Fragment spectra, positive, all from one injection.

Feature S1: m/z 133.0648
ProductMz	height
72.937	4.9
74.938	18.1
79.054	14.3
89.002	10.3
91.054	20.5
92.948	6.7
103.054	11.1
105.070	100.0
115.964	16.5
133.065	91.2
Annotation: Composition C9H9O+; not identified further. Class: Benzene and substituted derivatives. Retention time: 236 s.
Annotated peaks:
79.054 = C6H7+ (loss of C3H2O)
91.054 = C7H7+ (loss of C2H2O)
103.054 = C8H7+ (loss of CH2O)
105.070 = C8H9+ (loss of CO)
133.065 = C9H9O+ (precursor)

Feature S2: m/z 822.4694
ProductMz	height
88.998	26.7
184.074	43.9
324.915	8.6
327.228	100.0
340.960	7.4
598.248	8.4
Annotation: Not annotated. Retention time: 475 s.

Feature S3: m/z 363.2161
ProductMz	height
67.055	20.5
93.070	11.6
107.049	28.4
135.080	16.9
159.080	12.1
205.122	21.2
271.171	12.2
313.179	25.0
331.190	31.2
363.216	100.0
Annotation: Ion formula probably C21H31O5+. Retention time: 273 s.
Annotated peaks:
67.055 = C5H7+
93.070 = C7H9+
107.049 = C7H7O+
135.080 = C9H11O+
159.080 = C11H11O+
205.122 = C13H17O2+ (loss of C8H14O3)
313.179 = C20H25O3+ (loss of CH6O2)
331.190 = C20H27O4+ (loss of CH4O)
363.216 = C21H31O5+ (precursor)

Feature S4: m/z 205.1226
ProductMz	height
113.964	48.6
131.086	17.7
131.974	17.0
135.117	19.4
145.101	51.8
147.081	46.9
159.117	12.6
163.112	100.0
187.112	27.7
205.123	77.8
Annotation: Composition C13H17O2+; not identified further. Retention time: 315 s.
Annotated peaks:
131.086 = C10H11+ (loss of C3H6O2)
135.117 = C10H15+ (loss of C3H2O2)
145.101 = C11H13+ (loss of C2H4O2)
147.081 = C10H11O+ (loss of C3H6O)
159.117 = C12H15+ (loss of CH2O2)
163.112 = C11H15O+ (loss of C2H2O)
187.112 = C13H15O+ (loss of H2O)
205.123 = C13H17O2+ (precursor)

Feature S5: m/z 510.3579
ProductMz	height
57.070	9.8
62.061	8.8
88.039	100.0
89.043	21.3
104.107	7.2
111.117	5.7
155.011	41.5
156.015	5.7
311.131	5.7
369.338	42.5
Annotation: Fragments are those of a lysophosphatidylethanolamine. Mass fits LPE 20:0, C25H52NO7P, as [M+H]+. Retention time: 447 s.
Annotated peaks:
57.070 = C4H9+
62.061 = C2H8NO+
88.039 = C3H6NO2+
111.117 = C8H15+
155.011 = C3H8O5P+
369.338 = C23H45O3+ (loss of C2H8NO4P)

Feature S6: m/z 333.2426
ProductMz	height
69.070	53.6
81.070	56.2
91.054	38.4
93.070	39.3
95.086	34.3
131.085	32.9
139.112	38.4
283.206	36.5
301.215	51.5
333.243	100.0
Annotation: Composition C21H33O3+; not identified further. Retention time: 409 s.
Annotated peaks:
69.070 = C5H9+
81.070 = C6H9+
91.054 = C7H7+
93.070 = C7H9+
95.086 = C7H11+
131.085 = C10H11+
139.112 = C9H15O+ (loss of C12H18O2)
283.206 = C20H27O+ (loss of CH6O2)
301.215 = C20H29O2+ (loss of CH4O)
333.243 = C21H33O3+ (precursor)

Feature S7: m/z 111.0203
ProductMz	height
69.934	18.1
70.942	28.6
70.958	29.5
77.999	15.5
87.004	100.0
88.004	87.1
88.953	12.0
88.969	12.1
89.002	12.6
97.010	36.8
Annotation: Unassigned. Retention time: 321 s.

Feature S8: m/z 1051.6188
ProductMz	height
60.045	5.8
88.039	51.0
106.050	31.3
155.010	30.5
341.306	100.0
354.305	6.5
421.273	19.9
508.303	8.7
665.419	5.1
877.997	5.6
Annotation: Composition C48H97N2O18P2+; not identified further. Class: Glycerophospholipids. Retention time: 439 s.
Annotated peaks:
60.045 = C2H6NO+
88.039 = C3H6NO2+
106.050 = C3H8NO3+
155.010 = C3H8O5P+
341.306 = C21H41O3+
508.303 = C24H47NO8P+

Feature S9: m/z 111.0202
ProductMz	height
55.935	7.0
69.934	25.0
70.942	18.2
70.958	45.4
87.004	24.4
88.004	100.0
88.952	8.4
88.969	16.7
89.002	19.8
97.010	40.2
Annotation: No confident match or formula. Retention time: 261 s.

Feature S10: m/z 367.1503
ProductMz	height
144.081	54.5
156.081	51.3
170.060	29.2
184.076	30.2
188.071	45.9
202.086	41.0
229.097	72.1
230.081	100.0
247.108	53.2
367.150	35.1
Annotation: Level 4: C17H22N2O7 | [M+H]+. Retention time: 28 s.
Annotated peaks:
144.081 = C10H10N+
156.081 = C11H10N+
170.060 = C11H8NO+ (loss of C6H15NO6)
184.076 = C12H10NO+ (loss of C5H13NO6)
188.071 = C11H10NO2+ (loss of C6H13NO5)
202.086 = C12H12NO2+ (loss of C5H11NO5)
229.097 = C13H13N2O2+ (loss of C4H10O5)
230.081 = C13H12NO3+ (loss of C4H11NO4)
247.108 = C13H15N2O3+ (loss of C4H8O4)
367.150 = C17H23N2O7+ (precursor)

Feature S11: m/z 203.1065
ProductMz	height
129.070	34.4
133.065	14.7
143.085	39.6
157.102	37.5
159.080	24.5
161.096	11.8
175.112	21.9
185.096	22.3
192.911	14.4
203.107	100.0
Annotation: Composition C13H15O2+; not identified further. Retention time: 260 s.
Annotated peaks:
129.070 = C10H9+ (loss of C3H6O2)
133.065 = C9H9O+ (loss of C4H6O)
143.085 = C11H11+ (loss of C2H4O2)
157.102 = C12H13+ (loss of CH2O2)
159.080 = C11H11O+ (loss of C2H4O)
161.096 = C11H13O+ (loss of C2H2O)
175.112 = C12H15O+ (loss of CO)
185.096 = C13H13O+ (loss of H2O)
203.107 = C13H15O2+ (precursor)

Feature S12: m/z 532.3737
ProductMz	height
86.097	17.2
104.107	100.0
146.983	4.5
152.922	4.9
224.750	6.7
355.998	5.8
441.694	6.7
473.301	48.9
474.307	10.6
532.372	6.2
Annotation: Lipid LPC O-18:0 (C26H56NO6P, [M+Na]+), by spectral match. Branching and the place of the chain on the backbone are not determined. Compound class: ether lysophosphatidylcholine. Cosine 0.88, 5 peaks. Retention time: 423 s.
Annotated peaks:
86.097 = C5H12N+
104.107 = C5H14NO+
146.983 = C2H5NaO4P+
473.301 = C23H47NaO6P+ (loss of C3H9N)
532.372 = C26H56NNaO6P+ (precursor)

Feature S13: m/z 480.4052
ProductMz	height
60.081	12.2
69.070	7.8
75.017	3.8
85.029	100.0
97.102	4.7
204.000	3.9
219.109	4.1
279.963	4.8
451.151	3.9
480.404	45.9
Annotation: Composition C29H54NO4+; not identified further. Class: Fatty Acyls. Retention time: 457 s.
Annotated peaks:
60.081 = C3H10N+
69.070 = C5H9+
85.029 = C4H5O2+
97.102 = C7H13+
480.404 = C29H54NO4+ (precursor)

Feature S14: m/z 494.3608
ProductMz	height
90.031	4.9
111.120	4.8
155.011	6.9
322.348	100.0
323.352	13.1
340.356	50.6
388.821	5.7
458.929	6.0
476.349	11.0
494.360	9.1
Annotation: [M+H]+ of LPE O-20:1, C25H52NO6P; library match, given at the level the spectrum supports. Class: ether lysophosphatidylethanolamine. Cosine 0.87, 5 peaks. Retention time: 458 s.
Annotated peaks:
155.011 = C3H8O5P+
322.348 = C22H44N+ (loss of C3H9O6P)
340.356 = C22H46NO+ (loss of C3H7O5P)
476.349 = C25H51NO5P+ (loss of H2O)
494.360 = C25H53NO6P+ (precursor)

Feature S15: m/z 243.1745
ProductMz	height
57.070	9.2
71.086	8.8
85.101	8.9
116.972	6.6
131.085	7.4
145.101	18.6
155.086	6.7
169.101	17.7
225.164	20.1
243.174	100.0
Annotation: Composition C17H23O+; not identified further. Retention time: 366 s.
Annotated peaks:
57.070 = C4H9+ (loss of C13H14O)
71.086 = C5H11+ (loss of C12H12O)
85.101 = C6H13+ (loss of C11H10O)
131.085 = C10H11+ (loss of C7H12O)
145.101 = C11H13+ (loss of C6H10O)
155.086 = C12H11+ (loss of C5H12O)
169.101 = C13H13+ (loss of C4H10O)
225.164 = C17H21+ (loss of H2O)
243.174 = C17H23O+ (precursor)

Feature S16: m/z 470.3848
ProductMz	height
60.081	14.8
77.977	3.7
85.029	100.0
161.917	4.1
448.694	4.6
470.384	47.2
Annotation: [M+H]+ of CAR 20:1;O, C27H51NO5 (rule-based lipid annotation). The places of the oxygens and of any double bond are not determined. Retention time: 403 s.
Annotated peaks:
60.081 = C3H10N+
85.029 = C4H5O2+
470.384 = C27H52NO5+ (precursor)

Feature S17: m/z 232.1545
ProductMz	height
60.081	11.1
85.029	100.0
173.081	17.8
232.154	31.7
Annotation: Composition C11H22NO4+; not identified further. Class: Fatty Acyls. Retention time: 34 s.
Annotated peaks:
60.081 = C3H10N+ (loss of C8H12O4)
85.029 = C4H5O2+ (loss of C7H17NO2)
173.081 = C8H13O4+ (loss of C3H9N)
232.154 = C11H22NO4+ (precursor)

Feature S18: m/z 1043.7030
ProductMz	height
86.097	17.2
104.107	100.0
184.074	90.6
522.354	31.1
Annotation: Composition C52H105N2O14P2+; not identified further. Class: Glycerophospholipids. Retention time: 383 s.
Annotated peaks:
86.097 = C5H12N+
104.107 = C5H14NO+
184.074 = C5H15NO4P+

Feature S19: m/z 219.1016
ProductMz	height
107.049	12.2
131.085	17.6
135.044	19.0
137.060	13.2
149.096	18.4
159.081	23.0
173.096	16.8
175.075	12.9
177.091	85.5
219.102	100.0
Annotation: Composition C13H15O3+; not identified further. Retention time: 223 s.
Annotated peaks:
107.049 = C7H7O+ (loss of C6H8O2)
131.085 = C10H11+ (loss of C3H4O3)
135.044 = C8H7O2+ (loss of C5H8O)
137.060 = C8H9O2+ (loss of C5H6O)
149.096 = C10H13O+ (loss of C3H2O2)
159.081 = C11H11O+ (loss of C2H4O2)
173.096 = C12H13O+ (loss of CH2O2)
175.075 = C11H11O2+ (loss of C2H4O)
177.091 = C11H13O2+ (loss of C2H2O)
219.102 = C13H15O3+ (precursor)

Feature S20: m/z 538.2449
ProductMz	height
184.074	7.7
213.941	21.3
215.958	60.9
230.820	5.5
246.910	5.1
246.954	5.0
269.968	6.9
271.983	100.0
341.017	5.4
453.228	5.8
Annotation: No confident match or formula. Retention time: 407 s.

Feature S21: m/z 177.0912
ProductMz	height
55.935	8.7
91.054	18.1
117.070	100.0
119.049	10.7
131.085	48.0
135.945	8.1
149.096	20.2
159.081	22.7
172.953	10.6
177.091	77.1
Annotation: Composition C11H13O2+; not identified further. Retention time: 171 s.
Annotated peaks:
91.054 = C7H7+ (loss of C4H6O2)
117.070 = C9H9+ (loss of C2H4O2)
119.049 = C8H7O+ (loss of C3H6O)
131.085 = C10H11+ (loss of CH2O2)
149.096 = C10H13O+ (loss of CO)
159.081 = C11H11O+ (loss of H2O)
177.091 = C11H13O2+ (precursor)

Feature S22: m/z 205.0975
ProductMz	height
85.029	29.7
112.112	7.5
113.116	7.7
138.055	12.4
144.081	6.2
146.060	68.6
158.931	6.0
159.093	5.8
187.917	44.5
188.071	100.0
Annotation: Likely formula C11H12N2O2 ([M+H]+, ion C11H13N2O2+). Retention time: 50 s.
Ranked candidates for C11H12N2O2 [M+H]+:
2-(1H-indol-3-ylmethylamino)acetic acid, O=C(O)CNCc1c[nH]c2ccccc12: 0.31
Tryptophan, NC(Cc1c[nH]c2ccccc12)C(=O)O: 0.12
other: 0.57
Annotated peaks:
85.029 = C4H5O2+ (loss of C7H8N2)
138.055 = C7H8NO2+ (loss of C4H5N)
144.081 = C10H10N+ (loss of CH3NO2)
146.060 = C9H8NO+ (loss of C2H5NO)
159.093 = C10H11N2+ (loss of CH2O2)
188.071 = C11H10NO2+ (loss of NH3)

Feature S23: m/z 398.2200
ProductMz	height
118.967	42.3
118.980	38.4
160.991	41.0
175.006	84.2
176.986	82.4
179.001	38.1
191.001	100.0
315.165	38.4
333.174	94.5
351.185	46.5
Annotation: Unknown. Retention time: 494 s.

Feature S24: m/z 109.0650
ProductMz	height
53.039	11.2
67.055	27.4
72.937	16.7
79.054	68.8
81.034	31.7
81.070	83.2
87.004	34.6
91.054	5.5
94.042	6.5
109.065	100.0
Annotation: Likely formula C7H8O ([M+H]+, ion C7H9O+). Retention time: 134 s.
Ranked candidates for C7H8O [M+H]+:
2-Allylfuran, C=CCc1ccco1: 0.06
3-prop-2-enylfuran, C=CCc1ccoc1: 0.04
other: 0.90
Annotated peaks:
53.039 = C4H5+ (loss of C3H4O)
67.055 = C5H7+ (loss of C2H2O)
79.054 = C6H7+ (loss of CH2O)
81.034 = C5H5O+ (loss of C2H4)
81.070 = C6H9+ (loss of CO)
91.054 = C7H7+ (loss of H2O)
109.065 = C7H9O+ (precursor)

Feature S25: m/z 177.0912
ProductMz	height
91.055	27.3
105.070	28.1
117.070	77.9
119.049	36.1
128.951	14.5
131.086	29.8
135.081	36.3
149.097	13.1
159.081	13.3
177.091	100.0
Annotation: Composition C11H13O2+; not identified further. Retention time: 202 s.
Annotated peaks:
91.055 = C7H7+ (loss of C4H6O2)
105.070 = C8H9+ (loss of C3H4O2)
117.070 = C9H9+ (loss of C2H4O2)
119.049 = C8H7O+ (loss of C3H6O)
131.086 = C10H11+ (loss of CH2O2)
135.081 = C9H11O+ (loss of C2H2O)
149.097 = C10H13O+ (loss of CO)
159.081 = C11H11O+ (loss of H2O)
177.091 = C11H13O2+ (precursor)

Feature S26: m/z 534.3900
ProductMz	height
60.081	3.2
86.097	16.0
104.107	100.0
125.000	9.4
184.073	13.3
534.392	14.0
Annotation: Composition C28H57NO6P+; not identified further. Class: Glycerophospholipids. Retention time: 403 s.
Annotated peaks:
86.097 = C5H12N+
104.107 = C5H14NO+
125.000 = C2H6O4P+
184.073 = C5H15NO4P+
534.392 = C28H57NO6P+ (precursor)

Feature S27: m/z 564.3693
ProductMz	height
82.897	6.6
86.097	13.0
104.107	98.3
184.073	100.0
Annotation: Lipid PC 20:1 (C28H54NO8P, [M+H]+); chains and positions are not fixed. Retention time: 350 s.
Annotated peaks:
86.097 = C5H12N+
104.107 = C5H14NO+
184.073 = C5H15NO4P+

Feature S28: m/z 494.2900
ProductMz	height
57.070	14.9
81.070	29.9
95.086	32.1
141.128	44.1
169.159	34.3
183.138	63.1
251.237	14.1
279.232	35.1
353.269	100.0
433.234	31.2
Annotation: Composition C23H45NO8P+; not identified further. Class: Glycerophospholipids. Retention time: 319 s.
Annotated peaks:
57.070 = C4H9+
81.070 = C6H9+
95.086 = C7H11+
141.128 = C9H17O+
169.159 = C11H21O+
183.138 = C11H19O2+
251.237 = C17H31O+
279.232 = C18H31O2+
353.269 = C21H37O4+ (loss of C2H8NO4P)
433.234 = C21H38O7P+ (loss of C2H7NO)

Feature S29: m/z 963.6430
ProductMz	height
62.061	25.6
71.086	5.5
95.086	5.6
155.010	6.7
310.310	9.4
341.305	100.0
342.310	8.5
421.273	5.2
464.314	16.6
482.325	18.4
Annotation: Composition C46H97N2O14P2+; not identified further. Class: Glycerophospholipids. Retention time: 408 s.
Annotated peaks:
62.061 = C2H8NO+
71.086 = C5H11+
95.086 = C7H11+
155.010 = C3H8O5P+
310.310 = C20H40NO+
341.305 = C21H41O3+
464.314 = C23H47NO6P+
482.325 = C23H49NO7P+

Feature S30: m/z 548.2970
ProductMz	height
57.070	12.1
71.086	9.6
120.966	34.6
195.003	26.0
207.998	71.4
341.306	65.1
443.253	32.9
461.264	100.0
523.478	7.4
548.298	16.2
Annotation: Lipid LPS 18:0 (C24H48NO9P, [M+Na]+); chains and positions are not fixed. Retention time: 458 s.
Annotated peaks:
57.070 = C4H9+
71.086 = C5H11+
195.003 = C3H9NaO6P+
207.998 = C3H8NNaO6P+
341.306 = C21H41O3+
443.253 = C21H41NaO6P+ (loss of C3H7NO3)
461.264 = C21H43NaO7P+ (loss of C3H5NO2)
548.298 = C24H48NNaO9P+ (precursor)

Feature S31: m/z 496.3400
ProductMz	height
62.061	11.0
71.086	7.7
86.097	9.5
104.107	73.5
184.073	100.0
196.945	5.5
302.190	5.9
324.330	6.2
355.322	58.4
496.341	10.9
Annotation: Composition C24H51NO7P+; not identified further. Class: Glycerophospholipids. Retention time: 426 s.
Annotated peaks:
62.061 = C2H8NO+
71.086 = C5H11+
86.097 = C5H12N+
104.107 = C5H14NO+
184.073 = C5H15NO4P+
355.322 = C22H43O3+ (loss of C2H8NO4P)
496.341 = C24H51NO7P+ (precursor)

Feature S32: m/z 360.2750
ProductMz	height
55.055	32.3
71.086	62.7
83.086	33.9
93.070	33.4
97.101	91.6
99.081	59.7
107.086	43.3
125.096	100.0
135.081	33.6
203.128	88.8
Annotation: Ion formula probably C19H38NO5+. Retention time: 402 s.
Annotated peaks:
55.055 = C4H7+
71.086 = C5H11+
83.086 = C6H11+
93.070 = C7H9+
97.101 = C7H13+
99.081 = C6H11O+
107.086 = C8H11+
125.096 = C8H13O+
135.081 = C9H11O+
203.128 = C10H19O4+ (loss of C9H19NO)

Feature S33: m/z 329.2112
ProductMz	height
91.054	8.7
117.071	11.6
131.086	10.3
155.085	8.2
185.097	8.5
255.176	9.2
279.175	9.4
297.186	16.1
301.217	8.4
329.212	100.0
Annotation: Composition C21H29O3+; not identified further. Retention time: 348 s.
Ranked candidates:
CCCCCC=CCC1(O)C=CC(=O)C1=CC=CCCCC(=O)OC as [M+H-H2O]+: 0.11
CCCCCC(=O)C=CC1C(O)CC(=O)C1CC=CCCCC(=O)OC as [M+H-2H2O]+: 0.09
CCCCCC=CCC1C=CC(=O)C1=CC1OC1CCCC(=O)OC as [M+H-H2O]+: 0.04
other: 0.76
Annotated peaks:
91.054 = C7H7+
117.071 = C9H9+
131.086 = C10H11+ (loss of C11H18O3)
155.085 = C12H11+ (loss of C9H18O3)
185.097 = C13H13O+ (loss of C8H16O2)
279.175 = C20H23O+ (loss of CH6O2)
297.186 = C20H25O2+ (loss of CH4O)
301.217 = C20H29O2+ (loss of CO)
329.212 = C21H29O3+ (precursor)

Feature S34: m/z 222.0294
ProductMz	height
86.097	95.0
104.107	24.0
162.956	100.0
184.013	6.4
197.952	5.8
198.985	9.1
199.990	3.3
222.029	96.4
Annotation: Phosphocholine, C[N+](C)(C)CCOP(=O)([O-])O; C5H14NO4P, [M+K]+. No standard was run. Retention time: 17 s.
Ranked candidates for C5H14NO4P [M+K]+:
Phosphocholine, C[N+](C)(C)CCOP(=O)([O-])O: 0.90
other: 0.10
Annotated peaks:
86.097 = C5H12N+ (loss of H2KO4P)
104.107 = C5H14NO+ choline
162.956 = C2H5KO4P+ (loss of C3H9N)
222.029 = C5H14KNO4P+ (precursor)

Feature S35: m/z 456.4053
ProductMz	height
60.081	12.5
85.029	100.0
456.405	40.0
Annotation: Composition C27H54NO4+; not identified further. Class: Fatty Acyls. Retention time: 481 s.
Annotated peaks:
60.081 = C3H10N+
85.029 = C4H5O2+
456.405 = C27H54NO4+ (precursor)

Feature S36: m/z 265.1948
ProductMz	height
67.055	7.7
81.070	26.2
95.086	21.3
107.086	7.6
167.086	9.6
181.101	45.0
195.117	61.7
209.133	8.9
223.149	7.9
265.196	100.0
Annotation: Composition C20H25+; not identified further. Retention time: 406 s.
Annotated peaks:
67.055 = C5H7+ (loss of C15H18)
81.070 = C6H9+ (loss of C14H16)
95.086 = C7H11+ (loss of C13H14)
107.086 = C8H11+ (loss of C12H14)
167.086 = C13H11+ (loss of C7H14)
181.101 = C14H13+ (loss of C6H12)
195.117 = C15H15+ (loss of C5H10)
209.133 = C16H17+ (loss of C4H8)
223.149 = C17H19+ (loss of C3H6)
265.196 = C20H25+ (precursor)

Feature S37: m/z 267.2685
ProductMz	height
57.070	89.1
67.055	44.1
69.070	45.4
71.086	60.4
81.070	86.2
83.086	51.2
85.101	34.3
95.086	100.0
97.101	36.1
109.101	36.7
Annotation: Composition C18H35O+; not identified further. Class: Fatty Acyls. Retention time: 507 s.
Annotated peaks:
57.070 = C4H9+
67.055 = C5H7+
69.070 = C5H9+ (loss of C13H26O)
71.086 = C5H11+ (loss of C13H24O)
81.070 = C6H9+ (loss of C12H26O)
83.086 = C6H11+ (loss of C12H24O)
85.101 = C6H13+ (loss of C12H22O)
95.086 = C7H11+ (loss of C11H24O)
97.101 = C7H13+ (loss of C11H22O)
109.101 = C8H13+ (loss of C10H22O)

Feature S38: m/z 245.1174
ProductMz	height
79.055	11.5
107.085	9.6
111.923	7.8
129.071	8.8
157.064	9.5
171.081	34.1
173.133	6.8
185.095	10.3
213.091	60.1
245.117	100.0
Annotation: Composition C15H17O3+; not identified further. Retention time: 242 s.
Annotated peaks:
79.055 = C6H7+ (loss of C9H10O3)
107.085 = C8H11+ (loss of C7H6O3)
129.071 = C10H9+ (loss of C5H8O3)
157.064 = C11H9O+ (loss of C4H8O2)
171.081 = C12H11O+ (loss of C3H6O2)
173.133 = C13H17+ (loss of C2O3)
213.091 = C14H13O2+ (loss of CH4O)
245.117 = C15H17O3+ (precursor)

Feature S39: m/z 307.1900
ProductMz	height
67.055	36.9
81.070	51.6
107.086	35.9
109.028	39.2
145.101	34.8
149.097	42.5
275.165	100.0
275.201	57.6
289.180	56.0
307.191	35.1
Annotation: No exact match. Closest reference: FA 18:3;O2 ([M+H-H2O]+ 293.2111), shifted by +13.9793 (+O -H2). 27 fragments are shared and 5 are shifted. Ion formula C18H27O4+. The formula is firmer than the structure. Retention time: 348 s.
Annotated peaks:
67.055 = C5H7+
81.070 = C6H9+
107.086 = C8H11+
109.028 = C6H5O2+ (loss of C12H22O2)
145.101 = C11H13+ (loss of C7H14O4)
149.097 = C10H13O+ (loss of C8H14O3)
289.180 = C18H25O3+ (loss of H2O)
307.191 = C18H27O4+ (precursor)

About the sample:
Sample origin: Mus musculus
Acquired on: Q Exactive
Sex: female
Method: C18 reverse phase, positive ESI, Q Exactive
Material: uterus
Extract: methanol-water (1:1)
Data set: ABX 3D Mouse Plates 17-21
